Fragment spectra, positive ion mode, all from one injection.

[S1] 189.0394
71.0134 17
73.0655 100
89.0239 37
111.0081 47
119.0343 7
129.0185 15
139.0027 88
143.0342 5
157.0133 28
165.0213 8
Composition C7H9O6+; not identified further. Retention 418 s.
Fragment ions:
  157.0133 C6H5O5+
  143.0342 C6H7O4+
  129.0185 C5H5O4+
  119.0343 C4H7O4+
  111.0081 C5H3O3+
  89.0239 C3H5O3+
  73.0655 C4H9O+
  71.0134 C3H3O2+

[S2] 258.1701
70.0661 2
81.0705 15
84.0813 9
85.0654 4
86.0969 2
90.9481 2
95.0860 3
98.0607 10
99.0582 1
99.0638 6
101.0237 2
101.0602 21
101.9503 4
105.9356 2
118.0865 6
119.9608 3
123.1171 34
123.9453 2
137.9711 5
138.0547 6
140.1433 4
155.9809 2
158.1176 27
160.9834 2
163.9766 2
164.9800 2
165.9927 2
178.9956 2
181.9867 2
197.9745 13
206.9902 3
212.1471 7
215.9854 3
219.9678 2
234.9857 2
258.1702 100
Composition C13H24NO4+; not identified further. Retention 420 s.
Possible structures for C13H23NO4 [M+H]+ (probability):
  4-oxo-4-(2,2,6,6-tetramethylpiperidin-4-yl)oxybutanoic acid, CC1(C)CC(OC(=O)CCC(=O)O)CC(C)(C)N1: 12%
  none of these: 88%
Fragment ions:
  258.1702 C13H24NO4+ precursor
  158.1176 C8H16NO2+
  140.1433 C9H18N+
  138.0547 C7H8NO2+
  123.1171 C9H15+
  118.0865 C5H12NO2+
  101.0602 C5H9O2+
  101.0237 C4H5O3+
  98.0607 C5H8NO+
  95.0860 C7H11+
  86.0969 C5H12N+
  85.0654 C5H9O+
  84.0813 C5H10N+
  81.0705 C6H9+
  70.0661 C4H8N+

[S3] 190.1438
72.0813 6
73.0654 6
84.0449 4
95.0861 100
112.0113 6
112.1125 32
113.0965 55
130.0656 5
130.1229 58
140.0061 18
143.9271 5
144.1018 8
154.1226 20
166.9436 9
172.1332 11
Composition C9H20NO3+; not identified further. Retention 426 s.
Fragment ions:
  172.1332 C9H18NO2+
  154.1226 C9H16NO+
  144.1018 C7H14NO2+
  130.1229 C7H16NO+
  113.0965 C7H13O+
  112.1125 C7H14N+
  95.0861 C7H11+
  84.0449 C4H6NO+
  73.0654 C4H9O+
  72.0813 C4H10N+

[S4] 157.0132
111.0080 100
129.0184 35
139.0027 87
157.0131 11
Composition C6H5O5+; not identified further. Retention 426 s.
Fragment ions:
  157.0131 C6H5O5+ precursor
  129.0184 C5H5O4+
  111.0080 C5H3O3+

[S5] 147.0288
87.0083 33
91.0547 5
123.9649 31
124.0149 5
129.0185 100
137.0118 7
Ion C5H7O5+, likely [M+H]+ of C5H6O5; structure open. Retention 427 s.
Possible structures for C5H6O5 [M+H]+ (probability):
  Acetonedicarboxylic acid, O=C(O)CC(=O)CC(=O)O: 39%
  Alpha-ketoglutaric acid, O=C(O)CCC(=O)C(=O)O: 7%
  none of these: 54%
Fragment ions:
  129.0185 C5H5O4+
  87.0083 C3H3O3+

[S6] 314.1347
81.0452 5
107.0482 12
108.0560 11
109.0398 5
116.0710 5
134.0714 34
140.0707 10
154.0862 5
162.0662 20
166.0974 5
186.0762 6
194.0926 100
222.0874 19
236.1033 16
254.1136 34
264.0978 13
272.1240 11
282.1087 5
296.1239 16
Ion C13H20N3O6+, likely [M+H]+ of C13H19N3O6; structure open. Likely class: Carboxylic acids and derivatives. Retention 430 s.
Fragment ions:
  296.1239 C13H18N3O5+
  282.1087 C12H16N3O5+
  272.1240 C11H18N3O5+
  264.0978 C12H14N3O4+
  254.1136 C11H16N3O4+
  236.1033 C11H14N3O3+
  222.0874 C10H12N3O3+
  194.0926 C9H12N3O2+
  186.0762 C8H12NO4+
  166.0974 C8H12N3O+
  162.0662 C8H8N3O+
  154.0862 C8H12NO2+
  140.0707 C7H10NO2+
  134.0714 C7H8N3+
  116.0710 C5H10NO2+
  109.0398 C5H5N2O+
  108.0560 C5H6N3+
  107.0482 C5H5N3+•
  81.0452 C4H5N2+

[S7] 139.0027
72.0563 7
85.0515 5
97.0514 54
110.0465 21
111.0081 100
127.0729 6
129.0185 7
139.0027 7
Composition C6H3O4+; not identified further. Retention 433 s.
Possible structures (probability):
  Aconitic acid, O=C(O)C=C(CC(=O)O)C(=O)O as [M+H-2H2O]+: 11%
  2-hydroxy-6-oxopyran-4-carboxylic acid, O=C(O)c1cc(O)oc(=O)c1 as [M+H-H2O]+: 10%
  2,5-Furandicarboxylic acid, O=C(O)c1ccc(C(=O)O)o1 as [M+H-H2O]+: 6%
  2-(2,5-dioxofuran-3-yl)acetic acid, O=C(O)CC1=CC(=O)OC1=O as [M+H-H2O]+: 4%
  none of these: 69%
Fragment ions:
  139.0027 C6H3O4+ precursor
  111.0081 C5H3O3+

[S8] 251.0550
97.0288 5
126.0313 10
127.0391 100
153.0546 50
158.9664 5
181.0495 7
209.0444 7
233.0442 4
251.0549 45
Ion C12H11O6+, likely [M+H]+ of C12H10O6; structure open. Retention 438 s.
Possible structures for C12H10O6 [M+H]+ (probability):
  Diphlorethol, Oc1cc(O)cc(Oc2c(O)cc(O)cc2O)c1: 17%
  O=c1ccoc(CCc2occc(=O)c2O)c1O (in silico): 4%
  none of these: 79%
Fragment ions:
  251.0549 C12H11O6+ precursor
  233.0442 C12H9O5+
  209.0444 C10H9O5+
  181.0495 C9H9O4+
  153.0546 C8H9O3+
  127.0391 C6H7O3+
  97.0288 C5H5O2+

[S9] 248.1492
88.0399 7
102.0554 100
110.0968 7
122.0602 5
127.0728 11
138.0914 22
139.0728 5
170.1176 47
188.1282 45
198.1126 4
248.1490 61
Ion C11H22NO5+, likely [M+H]+ of C11H21NO5; structure open. Likely class: Carboxylic acids and derivatives. Retention 442 s.
Fragment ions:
  248.1490 C11H22NO5+ precursor
  198.1126 C10H16NO3+
  188.1282 C9H18NO3+
  170.1176 C9H16NO2+
  138.0914 C8H12NO+
  122.0602 C7H8NO+
  110.0968 C7H12N+
  102.0554 C4H8NO2+
  88.0399 C3H6NO2+

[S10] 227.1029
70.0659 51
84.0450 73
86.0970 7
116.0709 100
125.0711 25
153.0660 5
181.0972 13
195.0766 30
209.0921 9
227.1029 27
Neutral formula C10H14N2O4 ([M+H]+); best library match PyroGlu-Pro, SMILES O=C1CCC(C(=O)N2CCCC2C(=O)O)N1. Regioisomers cannot be ruled out by MS2. Belongs to Organic acids and derivatives > Carboxylic acids and derivatives. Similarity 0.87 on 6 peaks. Retention 444 s.
Fragment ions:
  227.1029 C10H15N2O4+ precursor
  209.0921 C10H13N2O3+
  181.0972 C9H13N2O2+
  125.0711 C6H9N2O+
  116.0709 C5H10NO2+
  84.0450 C4H6NO+ (piece *C1CCC(=O)N1)
  70.0659 C4H8N+ pyrrolinium (proline/pyrrolidine immonium)

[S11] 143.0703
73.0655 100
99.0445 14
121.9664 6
Composition C7H11O3+; not identified further. Retention 453 s.
Fragment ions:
  99.0445 C5H7O2+
  73.0655 C4H9O+

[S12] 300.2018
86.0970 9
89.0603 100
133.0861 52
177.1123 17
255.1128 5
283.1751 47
Hexaethylene glycol, OCCOCCOCCOCCOCCOCCO; C12H26O7, [M+NH4]+. No standard was run. Likely class: Organooxygen compounds. Retention 472 s.
Possible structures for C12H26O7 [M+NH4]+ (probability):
  Hexaethylene glycol, OCCOCCOCCOCCOCCOCCO: 93%
  none of these: 7%
Fragment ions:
  283.1751 C12H27O7+
  133.0861 C6H13O3+ (piece *CCOCCOCCO)
  89.0603 C4H9O2+ (piece *CCOCCO)

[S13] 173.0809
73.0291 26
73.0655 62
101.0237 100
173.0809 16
Composition C8H13O4+; not identified further. Retention 480 s.
Possible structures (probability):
  1,6-dioxecane-2,5-dione, O=C1CCC(=O)OCCCCO1 as [M+H]+: 8%
  4-(4-hydroxybutoxy)-4-oxobutanoic acid, O=C(O)CCC(=O)OCCCCO as [M+H-H2O]+: 5%
  none of these: 87%
Fragment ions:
  173.0809 C8H13O4+ precursor
  101.0237 C4H5O3+
  73.0655 C4H9O+
  73.0291 C3H5O2+

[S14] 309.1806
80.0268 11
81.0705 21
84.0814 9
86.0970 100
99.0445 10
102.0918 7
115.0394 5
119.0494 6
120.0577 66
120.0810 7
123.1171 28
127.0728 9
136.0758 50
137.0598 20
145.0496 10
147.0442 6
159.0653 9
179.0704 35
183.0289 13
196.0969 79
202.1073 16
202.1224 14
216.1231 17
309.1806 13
Ion C16H25N2O4+, likely [M+H]+ of C16H24N2O4; structure open. Likely class: Carboxylic acids and derivatives. Retention 481 s.
Possible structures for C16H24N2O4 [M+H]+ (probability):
  COC(=O)C(Cc1ccc(O)cc1)NC(=O)C(N)CC(C)C: 30%
  none of these: 70%
Fragment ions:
  309.1806 C16H25N2O4+ precursor
  216.1231 C10H18NO4+
  202.1224 C13H16NO+
  202.1073 C9H16NO4+
  196.0969 C10H14NO3+
  179.0704 C10H11O3+
  159.0653 C7H11O4+
  147.0442 C9H7O2+
  145.0496 C6H9O4+
  137.0598 C8H9O2+
  136.0758 C8H10NO+
  123.1171 C9H15+
  120.0810 C8H10N+
  120.0577 C8H8O+•
  119.0494 C8H7O+
  115.0394 C5H7O3+
  102.0918 C5H12NO+
  99.0445 C5H7O2+
  86.0970 C5H12N+
  84.0814 C5H10N+
  81.0705 C6H9+
  80.0268 C5H4O+•

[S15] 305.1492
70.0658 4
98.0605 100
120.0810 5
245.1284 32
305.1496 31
Composition C16H21N2O4+; not identified further. Likely class: Carboxylic acids and derivatives. Retention 490 s.
Possible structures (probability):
  CNC(CCC(=O)O)C(=O)NC(Cc1ccccc1)C(=O)OC as [M+H-H2O]+: 9%
  COC(=O)C(Cc1ccccc1)NC(=O)C1CCCN1C=O as [M+H]+: 9%
  COC(=O)C(Cc1ccccc1)NC(=O)C1CCC(=O)N1C as [M+H]+ (in silico): 6%
  none of these: 76%
Fragment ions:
  305.1496 C16H21N2O4+ precursor
  245.1284 C14H17N2O2+
  120.0810 C8H10N+
  98.0605 C5H8NO+
  70.0658 C4H8N+

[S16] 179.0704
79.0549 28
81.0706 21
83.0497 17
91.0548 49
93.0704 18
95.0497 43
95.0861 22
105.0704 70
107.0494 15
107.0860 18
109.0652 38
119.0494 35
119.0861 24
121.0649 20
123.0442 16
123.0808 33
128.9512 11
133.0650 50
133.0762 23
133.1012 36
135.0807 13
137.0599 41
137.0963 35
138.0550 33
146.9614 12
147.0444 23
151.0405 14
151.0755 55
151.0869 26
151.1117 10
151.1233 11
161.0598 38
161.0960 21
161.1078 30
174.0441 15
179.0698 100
Composition C10H11O3+; not identified further. Retention 494 s.
Fragment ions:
  179.0698 C10H11O3+ precursor
  161.0598 C10H9O2+
  151.0755 C9H11O2+
  147.0444 C9H7O2+
  137.0599 C8H9O2+
  135.0807 C9H11O+
  133.0650 C9H9O+
  123.0808 C8H11O+
  123.0442 C7H7O2+
  121.0649 C8H9O+
  119.0494 C8H7O+
  109.0652 C7H9O+
  107.0860 C8H11+
  107.0494 C7H7O+
  105.0704 C8H9+
  95.0861 C7H11+
  95.0497 C6H7O+
  93.0704 C7H9+
  91.0548 C7H7+
  83.0497 C5H7O+
  81.0706 C6H9+
  79.0549 C6H7+

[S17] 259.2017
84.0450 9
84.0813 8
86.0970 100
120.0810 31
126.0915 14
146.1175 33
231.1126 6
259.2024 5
Ion C13H27N2O3+, likely [M+H]+ of C13H26N2O3; structure open. Likely class: Carboxylic acids and derivatives. Retention 496 s.
Possible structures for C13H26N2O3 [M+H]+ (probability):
  Leu-leu-ome, COC(=O)C(CC(C)C)NC(=O)C(N)CC(C)C: 10%
  none of these: 90%
Fragment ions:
  259.2024 C13H27N2O3+ precursor
  146.1175 C7H16NO2+
  126.0915 C7H12NO+
  120.0810 C8H10N+
  86.0970 C5H12N+
  84.0813 C5H10N+
  84.0450 C4H6NO+

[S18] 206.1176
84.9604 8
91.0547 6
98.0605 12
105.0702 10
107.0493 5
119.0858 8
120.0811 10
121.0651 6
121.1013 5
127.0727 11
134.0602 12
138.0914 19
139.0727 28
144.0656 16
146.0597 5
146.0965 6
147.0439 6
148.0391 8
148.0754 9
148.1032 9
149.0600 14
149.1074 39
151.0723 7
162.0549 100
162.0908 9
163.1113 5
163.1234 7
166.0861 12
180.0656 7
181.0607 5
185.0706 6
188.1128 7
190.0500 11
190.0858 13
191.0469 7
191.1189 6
Composition C12H16NO2+; not identified further. Retention 498 s.
Fragment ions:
  190.0858 C11H12NO2+
  166.0861 C9H12NO2+
  163.1113 C11H15O+
  162.0908 C10H12NO+
  162.0549 C9H8NO2+
  149.0600 C9H9O2+
  148.0754 C9H10NO+
  148.0391 C8H6NO2+
  147.0439 C9H7O2+
  146.0965 C10H12N+
  146.0597 C9H8NO+
  138.0914 C8H12NO+
  134.0602 C8H8NO+
  121.1013 C9H13+
  121.0651 C8H9O+
  120.0811 C8H10N+
  119.0858 C9H11+
  107.0493 C7H7O+
  105.0702 C8H9+
  98.0605 C5H8NO+
  91.0547 C7H7+

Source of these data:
Study organism: Streptomyces
Acquired on: Q Exactive
This injection: extract: methanol
Project: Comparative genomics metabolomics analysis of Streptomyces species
